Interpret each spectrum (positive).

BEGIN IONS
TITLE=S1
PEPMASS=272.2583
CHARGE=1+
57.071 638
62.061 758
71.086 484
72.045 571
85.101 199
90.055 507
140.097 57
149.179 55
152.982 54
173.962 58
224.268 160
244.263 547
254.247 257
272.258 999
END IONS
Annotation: NAE 14:0, C16H33NO2, [M+H]+; N-acylethanolamine by its class-specific fragments. RT = 5.8 min.
Peak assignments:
- 272.258 = C16H34NO2+ (precursor)
- 244.263 = C15H34NO+ loss of CO
- 90.055 = C3H8NO2+
- 85.101 = C6H13+
- 72.045 = C3H6NO+
- 71.086 = C5H11+
- 62.061 = C2H8NO+
- 57.071 = C4H9+

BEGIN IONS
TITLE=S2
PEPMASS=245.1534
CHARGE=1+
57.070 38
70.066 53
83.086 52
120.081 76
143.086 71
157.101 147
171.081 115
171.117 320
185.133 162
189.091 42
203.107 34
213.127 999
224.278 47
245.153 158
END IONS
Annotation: Composition C16H21O2+; not identified further. Confidence 0.99. RT = 5.8 min.
Peak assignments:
- 245.153 = C16H21O2+ (precursor)
- 213.127 = C15H17O+ loss of CH4O
- 189.091 = C12H13O2+ loss of C4H8
- 185.133 = C14H17+ loss of C2H4O2
- 171.117 = C13H15+ loss of C3H6O2
- 171.081 = C12H11O+ loss of C4H10O
- 157.101 = C12H13+ loss of C4H8O2
- 143.086 = C11H11+
- 83.086 = C6H11+

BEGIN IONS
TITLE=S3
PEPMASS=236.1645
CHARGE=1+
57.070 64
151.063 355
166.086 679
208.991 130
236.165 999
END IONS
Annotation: C14H22NO2+; most likely C14H21NO2 as [M+H]+. No structure assigned. Likely class: Benzene and substituted derivatives. Confidence 0.97. RT = 5.8 min.
Peak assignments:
- 236.165 = C14H22NO2+ (precursor)
- 166.086 = C9H12NO2+ loss of C5H10
- 151.063 = C8H9NO2+•
- 57.070 = C4H9+
Ranked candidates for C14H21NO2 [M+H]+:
- 0.63 Padimate A, CCCCCOC(=O)c1ccc(N(C)C)cc1
- 0.04 2-methylbutyl 4-(dimethylamino)benzoate, CCC(C)COC(=O)c1ccc(N(C)C)cc1
- 0.33 none of these

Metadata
Listed for the study as a whole: Botrytis cinerea, Bacillus subtilis
MS platform: Q Exactive HF
Study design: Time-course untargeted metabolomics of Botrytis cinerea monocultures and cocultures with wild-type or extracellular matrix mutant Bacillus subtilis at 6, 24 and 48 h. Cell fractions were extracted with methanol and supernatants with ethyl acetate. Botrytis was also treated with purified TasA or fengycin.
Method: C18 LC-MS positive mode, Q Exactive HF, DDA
Project: Botrytis-Bacillus - Interaction
